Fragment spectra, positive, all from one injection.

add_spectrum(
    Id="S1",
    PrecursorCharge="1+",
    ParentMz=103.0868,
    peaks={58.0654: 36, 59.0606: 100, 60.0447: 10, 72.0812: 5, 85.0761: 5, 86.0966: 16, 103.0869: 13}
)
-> Peaks explained: 59.0606 C2H7N2+, 58.0654 C3H8N+. Likely formula C4H10N2O ([M+H]+, ion C4H11N2O+). (p = 0.91). Retention 13.3 min.
Structure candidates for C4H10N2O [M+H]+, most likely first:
1,4,5-oxadiazepane, C1COCCNN1: 0.04
2-methyl-1,3,4-oxadiazinane, CC1NNCCO1: 0.04
2,5-dimethyl-1,3,4-oxadiazolidine, CC1NNC(C)O1: 0.04
other: 0.88

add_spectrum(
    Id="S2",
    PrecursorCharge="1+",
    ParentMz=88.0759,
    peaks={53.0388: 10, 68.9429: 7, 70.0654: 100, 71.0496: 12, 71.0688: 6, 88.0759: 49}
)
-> The ion is C4H10NO+. May be an in-source fragment. (p = 0.92). Retention 13.4 min.

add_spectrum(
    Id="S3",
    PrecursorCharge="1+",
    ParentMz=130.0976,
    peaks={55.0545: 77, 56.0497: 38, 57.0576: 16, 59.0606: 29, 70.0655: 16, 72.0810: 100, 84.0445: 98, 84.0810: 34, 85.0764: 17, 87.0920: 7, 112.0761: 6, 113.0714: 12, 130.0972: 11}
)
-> Fragments: 84.0445 C4H6NO+, 72.0810 C4H10N+, 56.0497 C3H6N+, 55.0545 C4H7+. Likely formula C5H11N3O ([M+H]+, ion C5H12N3O+). (p = 0.80). Retention 13.0 min.
Structure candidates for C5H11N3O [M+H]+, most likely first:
1-amino-4,5-dimethylimidazolidin-2-one, CC1NC(=O)N(N)C1C: 0.11
other: 0.89

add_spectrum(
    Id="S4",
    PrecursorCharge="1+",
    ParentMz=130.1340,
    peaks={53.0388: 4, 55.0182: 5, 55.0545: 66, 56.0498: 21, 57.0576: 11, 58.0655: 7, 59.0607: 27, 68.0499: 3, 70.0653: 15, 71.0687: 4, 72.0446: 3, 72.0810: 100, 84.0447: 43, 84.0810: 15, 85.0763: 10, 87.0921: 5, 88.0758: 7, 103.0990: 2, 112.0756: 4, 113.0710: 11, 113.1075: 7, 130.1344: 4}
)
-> Fragments: 84.0810 C5H10N+, 72.0810 C4H10N+, 70.0653 C4H8N+, 59.0607 C2H7N2+, 56.0498 C3H6N+, 55.0545 C4H7+. Likely formula C6H15N3 ([M+H]+, ion C6H16N3+). Class: Organonitrogen compounds. (p = 0.96). Retention 13.2 min.

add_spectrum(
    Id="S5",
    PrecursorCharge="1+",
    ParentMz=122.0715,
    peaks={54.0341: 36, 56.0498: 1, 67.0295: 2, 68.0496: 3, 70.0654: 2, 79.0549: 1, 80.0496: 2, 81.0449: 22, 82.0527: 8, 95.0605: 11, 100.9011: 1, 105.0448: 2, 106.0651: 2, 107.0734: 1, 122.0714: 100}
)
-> Fragments: 81.0449 C4H5N2+, 54.0341 C3H4N+. The ion is C6H8N3+. (p = 1.00). Retention 13.3 min.

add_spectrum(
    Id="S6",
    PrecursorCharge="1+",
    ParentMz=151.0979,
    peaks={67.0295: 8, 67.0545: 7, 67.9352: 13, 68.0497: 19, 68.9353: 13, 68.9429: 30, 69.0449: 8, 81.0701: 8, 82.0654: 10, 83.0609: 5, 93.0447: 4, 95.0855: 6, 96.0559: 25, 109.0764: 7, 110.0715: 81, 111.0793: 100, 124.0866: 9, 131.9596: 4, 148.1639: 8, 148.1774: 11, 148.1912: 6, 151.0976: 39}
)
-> Assigned ions: 124.0866 C6H10N3+, 110.0715 C5H8N3+, 96.0559 C4H6N3+, 82.0654 C5H8N+, 69.0449 C3H5N2+, 68.0497 C4H6N+. The ion is C7H11N4+. (p = 1.00). Retention 13.5 min.

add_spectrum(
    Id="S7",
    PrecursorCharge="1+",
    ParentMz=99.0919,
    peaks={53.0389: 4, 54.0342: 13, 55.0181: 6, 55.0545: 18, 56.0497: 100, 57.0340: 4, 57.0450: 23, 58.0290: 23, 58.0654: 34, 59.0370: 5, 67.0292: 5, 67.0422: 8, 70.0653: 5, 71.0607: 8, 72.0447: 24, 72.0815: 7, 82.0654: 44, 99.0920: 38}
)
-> Fragments: 82.0654 C5H8N+, 56.0497 C3H6N+. The ion is C5H11N2+. (p = 0.99). Retention 13.2 min.

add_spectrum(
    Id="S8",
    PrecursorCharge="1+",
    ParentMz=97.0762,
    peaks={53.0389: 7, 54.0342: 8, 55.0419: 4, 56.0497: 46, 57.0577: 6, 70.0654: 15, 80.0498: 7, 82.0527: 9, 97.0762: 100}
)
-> The ion is C5H9N2+. (p = 1.00). Retention 13.6 min.

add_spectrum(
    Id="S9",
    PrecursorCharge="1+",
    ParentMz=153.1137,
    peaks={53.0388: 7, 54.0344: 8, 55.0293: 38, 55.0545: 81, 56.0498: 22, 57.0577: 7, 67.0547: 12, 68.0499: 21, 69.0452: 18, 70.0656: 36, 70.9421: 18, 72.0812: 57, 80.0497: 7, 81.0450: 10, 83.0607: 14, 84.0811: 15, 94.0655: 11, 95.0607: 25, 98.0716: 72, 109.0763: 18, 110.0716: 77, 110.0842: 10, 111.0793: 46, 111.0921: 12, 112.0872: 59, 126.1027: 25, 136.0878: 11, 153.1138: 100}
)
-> Fragment formulas: 112.0872 C5H10N3+, 110.0716 C5H8N3+, 98.0716 C4H8N3+, 72.0812 C4H10N+, 55.0545 C4H7+, 55.0293 C2H3N2+. The ion is C7H13N4+. (p = 1.00). Retention 13.5 min.

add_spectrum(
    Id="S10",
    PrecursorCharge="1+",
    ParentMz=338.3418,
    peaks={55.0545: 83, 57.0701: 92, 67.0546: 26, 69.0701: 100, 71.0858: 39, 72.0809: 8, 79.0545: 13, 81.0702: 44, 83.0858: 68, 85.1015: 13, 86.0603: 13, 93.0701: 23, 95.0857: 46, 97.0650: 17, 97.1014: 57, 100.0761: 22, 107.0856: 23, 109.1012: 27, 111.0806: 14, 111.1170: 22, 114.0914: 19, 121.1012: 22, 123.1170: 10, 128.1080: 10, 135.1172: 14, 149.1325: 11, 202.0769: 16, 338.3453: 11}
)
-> Main product ions: 97.1014 C7H13+, 95.0857 C7H11+, 83.0858 C6H11+, 69.0701 C5H9+, 57.0701 C4H9+, 55.0545 C4H7+. [M+H]+ of FA 22:1 amide, C22H43NO; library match, given at the level the spectrum supports. Retention 13.4 min.

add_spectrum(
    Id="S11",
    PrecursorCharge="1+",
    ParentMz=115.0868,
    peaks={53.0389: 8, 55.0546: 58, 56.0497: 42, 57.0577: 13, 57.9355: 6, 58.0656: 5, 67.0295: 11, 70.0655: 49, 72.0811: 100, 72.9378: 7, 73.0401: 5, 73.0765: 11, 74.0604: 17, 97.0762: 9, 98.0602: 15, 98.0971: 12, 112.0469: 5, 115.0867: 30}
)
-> Likely formula C5H10N2O ([M+H]+, ion C5H11N2O+). (p = 0.86). Retention 13.5 min.

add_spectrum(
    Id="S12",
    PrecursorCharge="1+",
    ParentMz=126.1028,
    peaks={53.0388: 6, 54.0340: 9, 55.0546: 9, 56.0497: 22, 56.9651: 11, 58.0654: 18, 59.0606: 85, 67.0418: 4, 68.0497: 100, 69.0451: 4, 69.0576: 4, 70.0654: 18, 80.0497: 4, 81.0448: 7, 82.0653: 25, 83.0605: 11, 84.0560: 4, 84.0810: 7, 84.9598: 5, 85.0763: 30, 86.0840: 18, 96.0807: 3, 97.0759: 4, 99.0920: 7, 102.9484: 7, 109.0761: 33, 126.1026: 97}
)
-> Peaks explained: 109.0761 C6H9N2+, 85.0763 C4H9N2+, 68.0497 C4H6N+, 59.0606 C2H7N2+. The ion is C6H12N3+. (p = 1.00). Retention 13.3 min.

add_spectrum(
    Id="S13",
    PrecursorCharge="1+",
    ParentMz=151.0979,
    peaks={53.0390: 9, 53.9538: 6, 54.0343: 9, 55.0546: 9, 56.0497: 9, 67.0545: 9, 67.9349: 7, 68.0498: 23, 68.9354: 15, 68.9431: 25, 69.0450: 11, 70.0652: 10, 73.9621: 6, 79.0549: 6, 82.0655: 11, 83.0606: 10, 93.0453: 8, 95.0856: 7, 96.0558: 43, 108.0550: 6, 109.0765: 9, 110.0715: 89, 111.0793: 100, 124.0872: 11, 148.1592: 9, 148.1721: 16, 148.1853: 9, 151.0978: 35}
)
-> Fragment formulas: 110.0715 C5H8N3+, 96.0558 C4H6N3+. The ion is C7H11N4+. (p = 1.00). Retention 13.1 min.

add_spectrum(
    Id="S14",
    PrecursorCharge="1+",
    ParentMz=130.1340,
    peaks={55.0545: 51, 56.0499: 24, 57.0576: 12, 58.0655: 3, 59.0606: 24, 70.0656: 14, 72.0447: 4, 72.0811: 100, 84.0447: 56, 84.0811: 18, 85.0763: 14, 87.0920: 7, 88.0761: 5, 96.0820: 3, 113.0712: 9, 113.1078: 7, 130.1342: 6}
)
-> Main product ions: 72.0811 C4H10N+, 55.0545 C4H7+. Likely formula C6H15N3 ([M+H]+, ion C6H16N3+). Class: Organonitrogen compounds. (p = 0.96). Retention 12.9 min.

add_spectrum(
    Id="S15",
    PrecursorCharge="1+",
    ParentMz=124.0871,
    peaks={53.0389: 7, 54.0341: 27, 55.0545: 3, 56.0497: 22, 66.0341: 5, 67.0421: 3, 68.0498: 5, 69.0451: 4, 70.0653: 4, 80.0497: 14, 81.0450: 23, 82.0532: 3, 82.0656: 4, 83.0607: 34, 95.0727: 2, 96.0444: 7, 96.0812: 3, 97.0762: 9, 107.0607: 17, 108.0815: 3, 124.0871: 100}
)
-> Fragment formulas: 83.0607 C4H7N2+, 81.0450 C4H5N2+, 54.0341 C3H4N+. Level 3: related to the [M+H]+ ion of 5-methylcytosine, Cc1cnc(=O)[nH]c1N, with +CH2 -O (-1.9793 Da). Formula C6H9N3, [M+H]+. Treat the relationship as a lead only. Retention 13.4 min.

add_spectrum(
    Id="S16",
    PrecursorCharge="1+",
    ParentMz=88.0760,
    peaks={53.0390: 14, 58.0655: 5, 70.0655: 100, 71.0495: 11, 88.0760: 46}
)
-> Likely formula C4H9NO ([M+H]+, ion C4H10NO+). (p = 0.95). Retention 13.0 min.
Structure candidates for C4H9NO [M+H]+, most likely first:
3-iminobutan-2-ol, CC(=N)C(C)O: 0.09
4-iminobutan-2-ol, CC(O)CC=N: 0.08
4-iminobutan-1-ol, N=CCCCO: 0.05
other: 0.78

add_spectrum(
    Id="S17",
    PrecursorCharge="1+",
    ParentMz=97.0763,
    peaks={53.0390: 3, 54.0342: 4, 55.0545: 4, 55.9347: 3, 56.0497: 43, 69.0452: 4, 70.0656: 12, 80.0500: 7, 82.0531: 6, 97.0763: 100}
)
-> Peaks explained: 70.0656 C4H8N+, 56.0497 C3H6N+. The ion is C5H9N2+. (p = 1.00). Retention 12.8 min.

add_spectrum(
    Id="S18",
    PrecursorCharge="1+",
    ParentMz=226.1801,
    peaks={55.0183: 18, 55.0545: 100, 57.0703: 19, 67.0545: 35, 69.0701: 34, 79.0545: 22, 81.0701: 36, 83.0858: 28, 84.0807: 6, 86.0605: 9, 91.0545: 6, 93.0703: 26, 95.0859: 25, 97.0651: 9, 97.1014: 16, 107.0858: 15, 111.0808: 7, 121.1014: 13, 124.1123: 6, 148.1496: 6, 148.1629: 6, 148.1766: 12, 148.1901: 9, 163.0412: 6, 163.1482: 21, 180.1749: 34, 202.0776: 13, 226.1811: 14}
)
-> Assigned ions: 81.0701 C6H9+, 69.0701 C5H9+, 67.0545 C5H7+, 55.0545 C4H7+. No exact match. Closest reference: FA 13:1;O2 ([M+H-H2O]+ 227.1642), shifted by -0.9840 (+HN -O). Ion formula C13H24NO2+. Suggests O replaced by NH (such as acid to amide). The link is tentative. Retention 12.8 min.

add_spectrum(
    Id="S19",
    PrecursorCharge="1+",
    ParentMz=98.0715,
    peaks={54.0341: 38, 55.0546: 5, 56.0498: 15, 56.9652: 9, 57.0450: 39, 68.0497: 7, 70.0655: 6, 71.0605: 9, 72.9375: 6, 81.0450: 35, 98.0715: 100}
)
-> Fragments: 81.0450 C4H5N2+, 57.0450 C2H5N2+, 54.0341 C3H4N+. The ion is C4H8N3+. (p = 1.00). Retention 13.1 min.

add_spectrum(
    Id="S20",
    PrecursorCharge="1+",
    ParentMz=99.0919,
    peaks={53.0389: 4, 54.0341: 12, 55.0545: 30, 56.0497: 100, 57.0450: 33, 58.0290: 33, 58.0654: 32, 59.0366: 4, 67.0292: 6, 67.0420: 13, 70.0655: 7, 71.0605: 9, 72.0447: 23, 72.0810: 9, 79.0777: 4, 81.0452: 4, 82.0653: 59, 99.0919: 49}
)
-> Assigned ions: 82.0653 C5H8N+, 58.0654 C3H8N+, 57.0450 C2H5N2+, 56.0497 C3H6N+, 55.0545 C4H7+, 54.0341 C3H4N+. The ion is C5H11N2+. (p = 0.99). Retention 13.6 min.

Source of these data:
Mass spectrometer: Orbitrap Fusion Lumos
Preparation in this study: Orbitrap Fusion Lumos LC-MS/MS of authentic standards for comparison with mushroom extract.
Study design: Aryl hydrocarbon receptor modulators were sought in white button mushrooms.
Sample metadata: material: benzothiazole; run type: standard
Project: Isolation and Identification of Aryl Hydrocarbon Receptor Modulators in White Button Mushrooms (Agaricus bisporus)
Keywords: AHR receptor, White botton mushroom, mass spectrometry
